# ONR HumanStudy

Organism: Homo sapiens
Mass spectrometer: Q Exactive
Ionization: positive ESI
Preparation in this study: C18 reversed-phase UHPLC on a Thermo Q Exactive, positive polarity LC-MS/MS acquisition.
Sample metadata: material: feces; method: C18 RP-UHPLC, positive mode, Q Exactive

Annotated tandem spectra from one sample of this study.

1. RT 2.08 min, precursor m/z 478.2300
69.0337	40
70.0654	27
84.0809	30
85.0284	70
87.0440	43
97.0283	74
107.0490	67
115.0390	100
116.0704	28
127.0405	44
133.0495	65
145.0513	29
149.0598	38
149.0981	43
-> Ion formula C21H36NO11+; adduct and structure open.

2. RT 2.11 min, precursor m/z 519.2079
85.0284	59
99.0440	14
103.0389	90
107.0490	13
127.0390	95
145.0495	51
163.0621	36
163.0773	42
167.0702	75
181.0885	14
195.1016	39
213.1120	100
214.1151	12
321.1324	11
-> Likely formula C23H34O13 ([M+H]+, ion C23H35O13+).

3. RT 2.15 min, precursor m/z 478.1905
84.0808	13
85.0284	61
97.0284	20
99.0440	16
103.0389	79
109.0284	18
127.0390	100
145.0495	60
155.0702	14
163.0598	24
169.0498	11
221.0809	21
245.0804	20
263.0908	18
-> Likely formula C20H28O12 ([M+NH4]+, ion C20H32NO12+).

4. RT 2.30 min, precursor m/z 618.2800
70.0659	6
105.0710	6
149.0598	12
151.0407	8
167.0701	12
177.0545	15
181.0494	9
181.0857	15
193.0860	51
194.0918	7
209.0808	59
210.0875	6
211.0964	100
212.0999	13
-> Likely formula C28H40O14 ([M+NH4]+, ion C28H44NO14+). Class: Lignan glycosides.
Possible structures for C28H40O14 [M+NH4]+ (probability): COc1cc(C(OC2OC(CO)C(O)C(O)C2O)C(CO)Oc2c(OC)cc(CCCO)cc2OC)cc(OC)c1O (in silico) (6%); COc1cc(CCCO)cc(OC)c1OC(CO)C(O)c1cc(OC)c(OC2OC(CO)C(O)C(O)C2O)c(OC)c1 (in silico) (4%); COc1cc(C(O)C(COC2OC(CO)C(O)C(O)C2O)Oc2c(OC)cc(CCCO)cc2OC)cc(OC)c1O (in silico) (3%); something else (87%)

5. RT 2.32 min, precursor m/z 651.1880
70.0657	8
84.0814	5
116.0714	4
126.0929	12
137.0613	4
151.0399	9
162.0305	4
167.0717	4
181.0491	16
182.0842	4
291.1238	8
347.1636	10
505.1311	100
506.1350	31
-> Likely formula C28H36O16 ([M+Na]+, ion C28H36NaO16+).
Possible structures for C28H36O16 [M+Na]+ (probability): COc1cc(OC2OC(COC(=O)c3cc(OC)c(OC4OC(C)C(O)C(O)C4O)c(OC)c3)C(O)C(O)C2O)ccc1O (8%); COc1cc(OC2OC(COC(=O)c3cc(OC)c(O)c(OC)c3)C(O)C(O)C2O)ccc1OC1OC(C)C(O)C(O)C1O (in silico) (5%); COc1cc(O)ccc1OC1OC(COC(=O)c2cc(OC)c(OC3OC(C)C(O)C(O)C3O)c(OC)c2)C(O)C(O)C1O (in silico) (4%); something else (83%)

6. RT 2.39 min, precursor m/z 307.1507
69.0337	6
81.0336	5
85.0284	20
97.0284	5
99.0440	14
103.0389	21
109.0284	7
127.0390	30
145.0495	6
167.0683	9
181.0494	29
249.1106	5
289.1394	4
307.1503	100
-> Likely formula C15H24O5 ([M+Na]+, ion C15H24NaO5+).

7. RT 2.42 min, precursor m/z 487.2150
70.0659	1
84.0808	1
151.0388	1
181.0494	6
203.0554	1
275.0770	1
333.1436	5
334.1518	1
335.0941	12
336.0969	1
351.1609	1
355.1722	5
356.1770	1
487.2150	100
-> Likely formula C21H36O11 ([M+Na]+, ion C21H36NaO11+).

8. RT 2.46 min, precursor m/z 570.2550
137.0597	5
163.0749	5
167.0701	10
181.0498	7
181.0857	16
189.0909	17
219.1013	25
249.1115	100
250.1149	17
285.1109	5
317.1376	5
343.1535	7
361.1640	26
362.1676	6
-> Likely formula C27H36O12 ([M+NH4]+, ion C27H40NO12+).

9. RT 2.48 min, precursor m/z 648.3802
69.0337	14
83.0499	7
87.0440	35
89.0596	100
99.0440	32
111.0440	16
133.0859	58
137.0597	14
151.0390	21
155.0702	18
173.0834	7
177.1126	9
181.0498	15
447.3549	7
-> Likely formula C28H54O15 ([M+NH4]+, ion C28H58NO15+).
Possible structures for C28H54O15 [M+NH4]+ (probability): OCCOCCOCCOCCOCCOCCOC1COC2C(OCCOCCOCCOCCOCCO)COC12 (in silico) (14%); something else (86%)

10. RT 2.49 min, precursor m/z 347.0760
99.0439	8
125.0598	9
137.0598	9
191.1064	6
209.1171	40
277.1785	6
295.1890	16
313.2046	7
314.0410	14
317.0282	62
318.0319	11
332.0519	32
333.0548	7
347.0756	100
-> Likely formula C17H14O8 ([M+H]+, ion C17H15O8+).

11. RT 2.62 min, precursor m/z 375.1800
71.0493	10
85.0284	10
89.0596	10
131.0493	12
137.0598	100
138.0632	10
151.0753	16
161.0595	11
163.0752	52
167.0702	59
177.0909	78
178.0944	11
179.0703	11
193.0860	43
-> Ion formula C21H27O6+; adduct and structure open.
Possible structures (probability): COc1cc(CC(CO)C(CO)Cc2cc(OC)c(O)c(OC)c2)ccc1O as [M+H-H2O]+ (18%); COc1cc(CC2COCC2Cc2cc(OC)c(O)c(OC)c2)ccc1O as [M+H]+ (in silico) (4%); something else (78%)

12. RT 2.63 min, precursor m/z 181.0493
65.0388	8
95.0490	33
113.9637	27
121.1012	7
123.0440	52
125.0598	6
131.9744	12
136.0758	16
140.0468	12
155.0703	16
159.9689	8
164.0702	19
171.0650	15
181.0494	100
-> Ion formula C9H9O4+; adduct and structure open. Possibly formed in the source.

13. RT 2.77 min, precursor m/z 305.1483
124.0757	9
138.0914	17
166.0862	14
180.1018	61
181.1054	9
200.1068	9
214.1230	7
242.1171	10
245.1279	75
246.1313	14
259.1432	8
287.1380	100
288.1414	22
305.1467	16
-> Likely formula C16H20N2O4 ([M+H]+, ion C16H21N2O4+).

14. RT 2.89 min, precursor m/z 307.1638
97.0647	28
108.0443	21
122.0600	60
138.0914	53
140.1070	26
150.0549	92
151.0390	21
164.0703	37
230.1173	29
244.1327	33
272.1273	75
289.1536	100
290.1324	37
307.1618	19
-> Ion formula C16H23N2O4+; adduct and structure open.

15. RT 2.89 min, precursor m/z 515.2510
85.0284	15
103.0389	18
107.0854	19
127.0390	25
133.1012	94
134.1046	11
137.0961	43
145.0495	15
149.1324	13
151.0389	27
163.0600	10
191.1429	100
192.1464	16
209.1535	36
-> Likely formula C25H38O11 ([M+H]+, ion C25H39O11+). Class: Saccharolipids.
Possible structures for C25H38O11 [M+H]+ (probability): CC1=CC(=O)CC(C)(C)C1C=CC(C)OC1OC(CO)C(O)C(OC(=O)CC(C)(O)CC(=O)O)C1O (in silico) (8%); CC1=CC(=O)CC(C)(C)C1C=CC(C)OC1OC(COC(=O)CC(C)(O)CC(=O)O)C(O)C(O)C1O (in silico) (7%); something else (85%)

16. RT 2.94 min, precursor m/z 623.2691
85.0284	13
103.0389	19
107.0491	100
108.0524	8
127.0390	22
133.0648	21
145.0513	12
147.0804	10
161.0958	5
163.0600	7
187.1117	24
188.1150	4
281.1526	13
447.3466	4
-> Likely formula C31H42O13 ([M+H]+, ion C31H43O13+).

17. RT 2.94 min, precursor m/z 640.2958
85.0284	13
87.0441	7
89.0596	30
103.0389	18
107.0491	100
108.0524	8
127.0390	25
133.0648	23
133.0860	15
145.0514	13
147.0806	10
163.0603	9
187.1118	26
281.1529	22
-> Likely formula C31H42O13 ([M+NH4]+, ion C31H46NO13+).

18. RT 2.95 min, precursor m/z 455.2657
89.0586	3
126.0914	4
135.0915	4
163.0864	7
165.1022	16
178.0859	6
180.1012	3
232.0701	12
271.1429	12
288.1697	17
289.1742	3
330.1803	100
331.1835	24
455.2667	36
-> Ion formula C25H35N4O4+; adduct and structure open.

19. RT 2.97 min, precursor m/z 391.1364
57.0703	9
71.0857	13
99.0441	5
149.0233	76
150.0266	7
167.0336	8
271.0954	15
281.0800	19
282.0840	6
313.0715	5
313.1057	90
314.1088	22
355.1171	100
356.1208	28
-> Likely formula C20H22O8 ([M+H]+, ion C20H23O8+).

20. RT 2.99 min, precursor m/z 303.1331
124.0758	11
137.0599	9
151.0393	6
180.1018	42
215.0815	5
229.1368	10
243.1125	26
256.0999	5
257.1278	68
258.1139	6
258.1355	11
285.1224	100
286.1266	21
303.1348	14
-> Ion formula C16H19N2O4+; adduct and structure open.

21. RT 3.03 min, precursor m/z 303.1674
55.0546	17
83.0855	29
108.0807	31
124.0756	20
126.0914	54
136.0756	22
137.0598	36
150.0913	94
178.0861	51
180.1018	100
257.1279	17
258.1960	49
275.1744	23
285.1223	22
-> Ion formula C17H23N2O3+; adduct and structure open.

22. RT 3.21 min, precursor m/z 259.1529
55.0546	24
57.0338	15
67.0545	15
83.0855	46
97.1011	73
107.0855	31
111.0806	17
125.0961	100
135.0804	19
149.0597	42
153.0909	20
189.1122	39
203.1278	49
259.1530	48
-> Likely formula C13H22O5 ([M+H]+, ion C13H23O5+).
Possible structures for C13H22O5 [M+H]+ (probability): COC(=O)CCCCCCCC(=O)OCC1CO1 (in silico) (5%); 9-[(3-methyloxiran-2-yl)methoxy]-9-oxononanoic acid, CC1OC1COC(=O)CCCCCCCC(=O)O (4%); 10-(oxiran-2-ylmethoxy)-10-oxodecanoic acid, O=C(O)CCCCCCCCC(=O)OCC1CO1 (3%); something else (88%)

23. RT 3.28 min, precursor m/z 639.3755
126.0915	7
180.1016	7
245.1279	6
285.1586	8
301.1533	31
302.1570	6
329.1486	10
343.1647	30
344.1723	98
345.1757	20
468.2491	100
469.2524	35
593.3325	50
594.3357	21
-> Likely formula C35H50N4O7 ([M+H]+, ion C35H51N4O7+).

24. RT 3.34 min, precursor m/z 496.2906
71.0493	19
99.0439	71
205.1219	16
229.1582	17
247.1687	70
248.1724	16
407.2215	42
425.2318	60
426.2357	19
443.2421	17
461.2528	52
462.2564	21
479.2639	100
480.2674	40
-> Likely formula C26H38O8 ([M+NH4]+, ion C26H42NO8+).

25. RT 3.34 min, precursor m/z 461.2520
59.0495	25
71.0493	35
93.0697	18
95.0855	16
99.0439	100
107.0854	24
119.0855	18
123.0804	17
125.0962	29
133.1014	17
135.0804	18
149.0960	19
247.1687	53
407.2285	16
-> Ion formula C26H37O7+; adduct and structure open. This ion alone may not settle the call.

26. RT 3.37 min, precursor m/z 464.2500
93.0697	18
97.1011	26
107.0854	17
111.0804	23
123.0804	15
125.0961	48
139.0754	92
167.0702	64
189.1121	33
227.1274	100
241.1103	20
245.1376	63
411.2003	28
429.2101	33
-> Ion formula C21H38NO10+; adduct and structure open.

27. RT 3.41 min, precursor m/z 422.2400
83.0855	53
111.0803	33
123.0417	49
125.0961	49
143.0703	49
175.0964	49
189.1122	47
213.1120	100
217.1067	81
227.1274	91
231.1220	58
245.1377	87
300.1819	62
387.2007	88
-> Ion formula C19H36NO9+; adduct and structure open.

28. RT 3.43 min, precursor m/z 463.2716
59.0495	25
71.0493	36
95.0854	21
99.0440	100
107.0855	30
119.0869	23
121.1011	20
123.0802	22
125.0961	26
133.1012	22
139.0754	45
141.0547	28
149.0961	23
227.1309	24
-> Ion formula C26H39O7+; adduct and structure open.

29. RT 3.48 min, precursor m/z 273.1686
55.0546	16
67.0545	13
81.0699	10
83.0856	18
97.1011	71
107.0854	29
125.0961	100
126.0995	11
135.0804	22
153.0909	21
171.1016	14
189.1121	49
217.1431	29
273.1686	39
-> Likely formula C14H24O5 ([M+H]+, ion C14H25O5+).

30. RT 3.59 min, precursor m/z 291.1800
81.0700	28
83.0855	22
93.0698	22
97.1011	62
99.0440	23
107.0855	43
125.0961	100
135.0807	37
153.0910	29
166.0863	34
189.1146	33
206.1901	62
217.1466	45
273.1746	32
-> Likely formula C14H26O6 ([M+H]+, ion C14H27O6+).
Possible structures for C14H26O6 [M+H]+ (probability): 9-O-(2,3-dihydroxypropyl) 1-O-ethyl nonanedioate, CCOC(=O)CCCCCCCC(=O)OCC(O)CO (in silico) (18%); something else (82%)
